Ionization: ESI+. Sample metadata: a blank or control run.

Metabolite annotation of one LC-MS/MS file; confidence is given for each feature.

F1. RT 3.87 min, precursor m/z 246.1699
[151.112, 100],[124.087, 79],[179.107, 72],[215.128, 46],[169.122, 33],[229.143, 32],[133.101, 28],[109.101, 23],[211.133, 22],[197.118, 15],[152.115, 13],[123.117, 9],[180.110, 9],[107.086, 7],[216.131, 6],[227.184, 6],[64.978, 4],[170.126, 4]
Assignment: Ion C12H24NO4+, likely [M+NH4]+ of C12H20O4; structure open. Confidence 1.00.
Fragment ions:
- 107.086 C8H11+
- 109.101 C8H13+
- 123.117 C9H15+
- 133.101 C10H13+
- 151.112 C10H15O+ loss of C2H9NO3
- 169.122 C10H17O2+ loss of C2H7NO2
- 179.107 C11H15O2+ loss of CH9NO2
- 197.118 C11H17O3+ loss of CH7NO
- 211.133 C12H19O3+ loss of H2O + NH3
- 215.128 C11H19O4+ loss of CH5N
- 229.143 C12H21O4+ loss of NH3

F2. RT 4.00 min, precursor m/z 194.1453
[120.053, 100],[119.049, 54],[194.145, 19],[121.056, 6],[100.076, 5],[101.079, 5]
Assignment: Unknown.

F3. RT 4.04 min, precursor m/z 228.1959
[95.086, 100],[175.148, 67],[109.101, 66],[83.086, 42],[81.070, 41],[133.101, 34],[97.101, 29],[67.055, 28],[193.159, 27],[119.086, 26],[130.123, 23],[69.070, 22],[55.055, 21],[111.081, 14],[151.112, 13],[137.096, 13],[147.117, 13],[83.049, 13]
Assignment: Ion formula C13H26NO2+; adduct and structure open. Class: Fatty Acyls. Confidence 1.00.
Fragment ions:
- 55.055 C4H7+
- 67.055 C5H7+
- 69.070 C5H9+
- 81.070 C6H9+
- 83.049 C5H7O+
- 83.086 C6H11+
- 95.086 C7H11+
- 97.101 C7H13+
- 109.101 C8H13+
- 111.081 C7H11O+
- 119.086 C9H11+
- 130.123 C7H16NO+ loss of C6H10O
- 133.101 C10H13+ loss of C3H13NO2
- 147.117 C11H15+ loss of C2H11NO2
- 151.112 C10H15O+ loss of C3H11NO
- 175.148 C13H19+ loss of 2 H2O + NH3
- 193.159 C13H21O+ loss of H2O + NH3

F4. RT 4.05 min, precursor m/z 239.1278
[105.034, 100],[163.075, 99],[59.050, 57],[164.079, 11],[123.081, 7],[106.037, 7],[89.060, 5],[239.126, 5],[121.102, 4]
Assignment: Ion C13H19O4+, likely [M+H]+ of C13H18O4; structure open. Class: Benzene and substituted derivatives. Confidence 0.97.
Structure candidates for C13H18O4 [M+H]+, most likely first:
- 10% 1-(2-hydroxypropoxy)propan-2-yl benzoate, CC(O)COCC(C)OC(=O)c1ccccc1
- 90% something else
Fragment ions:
- 59.050 C3H7O+
- 89.060 C4H9O2+
- 105.034 C7H5O+
- 121.102 C9H13+
- 123.081 C8H11O+
- 163.075 C10H11O2+ loss of C3H8O2
- 239.126 precursor

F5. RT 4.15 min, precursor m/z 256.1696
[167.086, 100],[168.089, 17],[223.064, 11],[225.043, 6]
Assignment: Ion formula C17H22NO+; adduct and structure open. Class: Benzene and substituted derivatives. Confidence 0.99.
Fragment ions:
- 167.086 C13H11+ loss of C4H11NO

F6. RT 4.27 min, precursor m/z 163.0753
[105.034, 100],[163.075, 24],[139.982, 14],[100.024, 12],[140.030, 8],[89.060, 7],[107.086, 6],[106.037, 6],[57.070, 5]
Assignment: Ion formula C10H11O2+; adduct and structure open. Confidence 0.94.
Fragment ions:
- 105.034 C7H5O+ loss of C3H6O
- 107.086 C8H11+ loss of C2O2
- 163.075 precursor

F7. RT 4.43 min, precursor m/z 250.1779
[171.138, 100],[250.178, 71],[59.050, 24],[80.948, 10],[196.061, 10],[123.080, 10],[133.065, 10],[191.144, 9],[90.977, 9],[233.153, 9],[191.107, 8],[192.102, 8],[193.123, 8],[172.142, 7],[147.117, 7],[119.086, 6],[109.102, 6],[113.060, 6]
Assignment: Ion formula C13H25NNaO2+; adduct and structure open. Another ion of the same compound would help confirm this. Confidence 0.98.
Fragment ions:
- 59.050 C3H7O+
- 109.102 C8H13+
- 113.060 C6H9O2+
- 119.086 C9H11+
- 123.080 C8H11O+
- 147.117 C11H15+
- 171.138 C10H19O2+ loss of C3H6NNa
- 191.144 C13H19O+ loss of H6NNaO
- 250.178 precursor

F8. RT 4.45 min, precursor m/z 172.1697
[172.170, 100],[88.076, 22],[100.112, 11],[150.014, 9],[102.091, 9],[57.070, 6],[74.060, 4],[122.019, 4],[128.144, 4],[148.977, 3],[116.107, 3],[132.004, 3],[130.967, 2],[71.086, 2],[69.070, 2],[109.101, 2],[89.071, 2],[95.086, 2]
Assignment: Ion C10H22NO+, likely [M+H]+ of C10H21NO; structure open. Confidence 0.95.
Structure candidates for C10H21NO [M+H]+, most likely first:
- 8% N,N-Dimethyloctanamide, CCCCCCCC(=O)N(C)C
- 5% N-pentylpentanamide, CCCCCNC(=O)CCCC
- 5% Decanamide, CCCCCCCCCC(N)=O
- 82% something else
Fragment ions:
- 57.070 C4H9+
- 69.070 C5H9+
- 71.086 C5H11+
- 74.060 C3H8NO+ loss of C7H14
- 88.076 C4H10NO+ loss of C6H12
- 95.086 C7H11+ loss of C3H11NO
- 100.112 C6H14N+ loss of C4H8O
- 102.091 C5H12NO+ loss of C5H10
- 109.101 C8H13+ loss of C2H9NO
- 116.107 C6H14NO+ loss of C4H8
- 128.144 C8H18N+ loss of C2H4O
- 172.170 precursor

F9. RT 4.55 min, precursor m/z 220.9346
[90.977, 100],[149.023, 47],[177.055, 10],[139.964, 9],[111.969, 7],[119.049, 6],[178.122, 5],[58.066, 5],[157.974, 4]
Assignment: No annotation.

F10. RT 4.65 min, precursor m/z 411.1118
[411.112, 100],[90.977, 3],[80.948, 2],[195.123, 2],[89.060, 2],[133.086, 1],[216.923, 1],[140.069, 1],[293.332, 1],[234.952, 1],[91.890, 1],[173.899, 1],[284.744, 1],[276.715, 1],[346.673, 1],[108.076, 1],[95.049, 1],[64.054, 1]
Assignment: No confident match or formula.

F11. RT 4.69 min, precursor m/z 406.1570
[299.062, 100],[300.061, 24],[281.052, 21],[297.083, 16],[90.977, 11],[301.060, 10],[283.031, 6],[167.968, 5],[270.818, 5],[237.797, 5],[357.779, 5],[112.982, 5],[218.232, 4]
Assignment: No annotation.

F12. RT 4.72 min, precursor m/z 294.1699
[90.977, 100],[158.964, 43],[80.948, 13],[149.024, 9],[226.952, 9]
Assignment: Unknown.

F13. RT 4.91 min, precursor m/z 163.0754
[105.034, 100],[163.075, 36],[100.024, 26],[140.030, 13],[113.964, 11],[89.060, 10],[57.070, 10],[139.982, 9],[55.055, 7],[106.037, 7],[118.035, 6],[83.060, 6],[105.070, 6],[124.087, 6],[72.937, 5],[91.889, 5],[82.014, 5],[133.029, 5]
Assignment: Ion formula C10H11O2+; adduct and structure open. Confidence 0.98.
Structure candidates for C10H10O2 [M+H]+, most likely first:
- 30% Allyl benzoate, C=CCOC(=O)c1ccccc1
- 4% Benzoylacetone, CC(=O)CC(=O)c1ccccc1
- 66% something else
Fragment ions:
- 55.055 C4H7+
- 105.034 C7H5O+ loss of C3H6O
- 105.070 C8H9+ loss of C2H2O2
- 133.029 C8H5O2+ loss of C2H6
- 163.075 precursor

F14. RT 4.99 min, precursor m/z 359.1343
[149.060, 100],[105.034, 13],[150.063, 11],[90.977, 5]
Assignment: No annotation.

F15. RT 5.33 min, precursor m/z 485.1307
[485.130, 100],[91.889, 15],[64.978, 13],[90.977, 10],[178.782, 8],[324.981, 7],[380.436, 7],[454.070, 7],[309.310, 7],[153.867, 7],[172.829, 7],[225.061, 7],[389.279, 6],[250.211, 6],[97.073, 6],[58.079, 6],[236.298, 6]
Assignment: Unknown.

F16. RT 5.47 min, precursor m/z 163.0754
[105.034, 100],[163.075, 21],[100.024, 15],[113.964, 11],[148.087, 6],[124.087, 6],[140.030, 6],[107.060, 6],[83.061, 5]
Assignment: Ion formula C10H11O2+; adduct and structure open. Confidence 0.99.
Structure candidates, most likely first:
- 41% Benzoylacetone, CC(=O)CC(=O)c1ccccc1 as [M+H]+
- 6% Allyl benzoate, C=CCOC(=O)c1ccccc1 as [M+H]+
- 3% 3-hydroxypropyl benzoate, O=C(OCCCO)c1ccccc1 as [M+H-H2O]+
- 50% something else
Fragment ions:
- 105.034 C7H5O+ loss of C3H6O
- 163.075 precursor

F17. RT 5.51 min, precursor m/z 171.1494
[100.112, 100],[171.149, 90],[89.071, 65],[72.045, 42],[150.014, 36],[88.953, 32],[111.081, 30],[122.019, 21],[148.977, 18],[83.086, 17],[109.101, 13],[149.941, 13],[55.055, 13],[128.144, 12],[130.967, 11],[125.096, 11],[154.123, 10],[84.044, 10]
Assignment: Ion C9H19N2O+, likely [M+H]+ of C9H18N2O; structure open. Confidence 0.94.
Fragment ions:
- 55.055 C4H7+
- 72.045 C3H6NO+ loss of C6H13N
- 83.086 C6H11+ loss of C3H8N2O
- 84.044 C4H6NO+ loss of C5H13N
- 89.071 C3H9N2O+ loss of C6H10
- 100.112 C6H14N+ loss of C3H5NO
- 109.101 C8H13+ loss of CH6N2O
- 111.081 C7H11O+ loss of C2H8N2
- 125.096 C8H13O+ loss of CH6N2
- 128.144 C8H18N+ loss of HNCO
- 154.123 C9H16NO+ loss of NH3
- 171.149 precursor

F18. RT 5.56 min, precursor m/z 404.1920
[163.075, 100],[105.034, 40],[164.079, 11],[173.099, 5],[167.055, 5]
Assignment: Unknown.

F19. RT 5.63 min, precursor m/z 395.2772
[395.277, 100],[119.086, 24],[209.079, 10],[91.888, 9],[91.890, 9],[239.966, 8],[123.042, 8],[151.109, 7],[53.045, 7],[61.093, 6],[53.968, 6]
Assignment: Unknown.

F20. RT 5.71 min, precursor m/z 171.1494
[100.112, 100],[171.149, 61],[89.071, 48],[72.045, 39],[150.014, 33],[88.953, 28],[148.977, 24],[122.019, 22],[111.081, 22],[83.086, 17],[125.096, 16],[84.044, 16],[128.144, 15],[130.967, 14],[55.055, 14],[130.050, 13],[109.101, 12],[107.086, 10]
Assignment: Ion C9H19N2O+, likely [M+H]+ of C9H18N2O; structure open. Confidence 0.95.
Fragment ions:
- 55.055 C4H7+
- 72.045 C3H6NO+ loss of C6H13N
- 83.086 C6H11+ loss of C3H8N2O
- 84.044 C4H6NO+ loss of C5H13N
- 89.071 C3H9N2O+ loss of C6H10
- 100.112 C6H14N+ loss of C3H5NO
- 107.086 C8H11+ loss of CH8N2O
- 109.101 C8H13+ loss of CH6N2O
- 111.081 C7H11O+ loss of C2H8N2
- 125.096 C8H13O+ loss of CH6N2
- 128.144 C8H18N+ loss of HNCO
- 171.149 precursor

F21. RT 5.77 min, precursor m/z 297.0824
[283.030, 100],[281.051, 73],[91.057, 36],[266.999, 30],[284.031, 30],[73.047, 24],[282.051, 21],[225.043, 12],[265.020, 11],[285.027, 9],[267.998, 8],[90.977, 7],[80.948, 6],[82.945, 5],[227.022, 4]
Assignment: Not annotated.

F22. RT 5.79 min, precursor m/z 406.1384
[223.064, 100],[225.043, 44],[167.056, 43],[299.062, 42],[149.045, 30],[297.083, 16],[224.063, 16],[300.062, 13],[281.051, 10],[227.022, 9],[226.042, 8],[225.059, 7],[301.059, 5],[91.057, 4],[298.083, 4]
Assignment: Unknown.

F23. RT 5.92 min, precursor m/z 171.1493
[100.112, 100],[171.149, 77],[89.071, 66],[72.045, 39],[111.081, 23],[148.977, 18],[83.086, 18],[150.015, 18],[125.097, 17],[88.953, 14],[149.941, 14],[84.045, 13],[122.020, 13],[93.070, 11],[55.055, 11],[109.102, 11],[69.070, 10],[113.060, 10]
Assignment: Ion C9H19N2O+, likely [M+H]+ of C9H18N2O; structure open. Confidence 0.97.
Fragment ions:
- 55.055 C4H7+
- 69.070 C5H9+
- 72.045 C3H6NO+ loss of C6H13N
- 83.086 C6H11+ loss of C3H8N2O
- 84.045 C4H6NO+ loss of C5H13N
- 89.071 C3H9N2O+ loss of C6H10
- 93.070 C7H9+ loss of C2H10N2O
- 100.112 C6H14N+ loss of C3H5NO
- 109.102 C8H13+ loss of CH6N2O
- 111.081 C7H11O+ loss of C2H8N2
- 125.097 C8H13O+ loss of CH6N2
- 171.149 precursor

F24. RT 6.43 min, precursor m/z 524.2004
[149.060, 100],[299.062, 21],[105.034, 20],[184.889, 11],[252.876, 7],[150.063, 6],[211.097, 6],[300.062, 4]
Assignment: Unknown.

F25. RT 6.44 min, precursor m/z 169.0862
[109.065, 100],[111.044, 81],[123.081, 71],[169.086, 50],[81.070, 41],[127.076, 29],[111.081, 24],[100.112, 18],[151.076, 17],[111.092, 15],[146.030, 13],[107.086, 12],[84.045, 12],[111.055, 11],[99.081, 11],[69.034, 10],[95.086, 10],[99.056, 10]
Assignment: Ion C9H13O3+, likely [M+H]+ of C9H12O3; structure open. Confidence 0.93.
Structure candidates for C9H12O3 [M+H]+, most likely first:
- 11% 3,5-dimethyl-5-(2-oxopropyl)furan-2-one, CC(=O)CC1(C)C=C(C)C(=O)O1
- 9% 3-methyl-2-(3-oxobutyl)-2H-furan-5-one, CC(=O)CCC1OC(=O)C=C1C
- 4% 2-(3-oxobutyl)cyclopentane-1,3-dione, CC(=O)CCC1C(=O)CCC1=O
- 4% CC(=O)CCC1=C(C)COC1=O (in silico)
- 72% something else
Fragment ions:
- 69.034 C4H5O+
- 81.070 C6H9+ loss of C3H4O3
- 95.086 C7H11+ loss of C2H2O3
- 99.081 C6H11O+ loss of C3H2O2
- 107.086 C8H11+ loss of CH2O3
- 109.065 C7H9O+ loss of C2H4O2
- 111.044 C6H7O2+ loss of C3H6O
- 111.081 C7H11O+ loss of C2H2O2
- 123.081 C8H11O+ loss of CH2O2
- 127.076 C7H11O2+ loss of C2H2O
- 151.076 C9H11O2+ loss of H2O
- 169.086 precursor

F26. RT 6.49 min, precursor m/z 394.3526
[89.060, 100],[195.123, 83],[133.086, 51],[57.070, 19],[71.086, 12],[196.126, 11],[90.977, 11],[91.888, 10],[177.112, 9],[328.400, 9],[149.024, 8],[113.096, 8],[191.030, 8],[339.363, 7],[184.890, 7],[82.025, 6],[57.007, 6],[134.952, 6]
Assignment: Ion C21H48NO5+, likely [M+NH4]+ of C21H44O5; structure open. Class: Organooxygen compounds. Confidence 0.94.
Structure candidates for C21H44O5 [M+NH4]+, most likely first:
- 13% 2-[2-[2-(2-tridecoxyethoxy)ethoxy]ethoxy]ethanol, CCCCCCCCCCCCCOCCOCCOCCOCCO
- 6% 2-[2-[2-(2-tridecan-7-yloxyethoxy)ethoxy]ethoxy]ethanol, CCCCCCC(CCCCCC)OCCOCCOCCOCCO
- 4% CCCCCCCCCCCC(C)OCCOCCOCCOCCO (in silico)
- 77% something else
Fragment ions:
- 57.070 C4H9+
- 71.086 C5H11+
- 113.096 C7H13O+
- 195.123 C8H19O5+

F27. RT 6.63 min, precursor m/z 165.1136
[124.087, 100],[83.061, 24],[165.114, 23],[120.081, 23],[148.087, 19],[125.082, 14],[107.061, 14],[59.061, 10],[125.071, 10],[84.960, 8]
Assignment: Ion formula C8H13N4+; adduct and structure open. Confidence 1.00.
Fragment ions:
- 59.061 C2H7N2+
- 83.061 C4H7N2+ loss of C4H6N2
- 107.061 C6H7N2+ loss of C2H6N2
- 124.087 C6H10N3+ loss of C2H3N
- 125.082 C5H9N4+ loss of C3H4
- 148.087 C8H10N3+ loss of NH3
- 165.114 precursor

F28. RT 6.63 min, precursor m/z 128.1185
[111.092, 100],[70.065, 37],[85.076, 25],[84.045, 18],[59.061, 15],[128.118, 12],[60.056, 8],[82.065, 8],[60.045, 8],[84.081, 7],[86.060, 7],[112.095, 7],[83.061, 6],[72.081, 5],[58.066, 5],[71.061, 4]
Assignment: Ion formula C6H14N3+; adduct and structure open. Confidence 1.00.
Structure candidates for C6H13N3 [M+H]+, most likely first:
- 10% 2-(2-methyl-4,5-dihydroimidazol-1-yl)ethanamine, CC1=NCCN1CCN
- 90% something else
Fragment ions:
- 58.066 C3H8N+ loss of C3H6N2
- 59.061 C2H7N2+ loss of C4H7N
- 70.065 C4H8N+ loss of C2H6N2
- 71.061 C3H7N2+ loss of C3H7N
- 72.081 C4H10N+ loss of C2H4N2
- 82.065 C5H8N+ loss of CH6N2
- 83.061 C4H7N2+ loss of C2H7N
- 84.081 C5H10N+ loss of CH4N2
- 85.076 C4H9N2+ loss of C2H5N
- 111.092 C6H11N2+ loss of NH3
- 128.118 precursor

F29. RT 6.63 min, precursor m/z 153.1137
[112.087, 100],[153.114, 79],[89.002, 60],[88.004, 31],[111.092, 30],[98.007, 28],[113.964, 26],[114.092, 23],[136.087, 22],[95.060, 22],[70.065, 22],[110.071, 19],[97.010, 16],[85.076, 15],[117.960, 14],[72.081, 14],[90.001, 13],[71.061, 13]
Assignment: Ion formula C7H13N4+; adduct and structure open. Confidence 1.00.
Fragment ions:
- 70.065 C4H8N+ loss of C3H5N3
- 71.061 C3H7N2+ loss of C4H6N2
- 72.081 C4H10N+ loss of C3H3N3
- 85.076 C4H9N2+ loss of C3H4N2
- 95.060 C5H7N2+ loss of C2H6N2
- 110.071 C5H8N3+ loss of C2H5N
- 111.092 C6H11N2+ loss of CH2N2
- 112.087 C5H10N3+ loss of C2H3N
- 136.087 C7H10N3+ loss of NH3
- 153.114 precursor
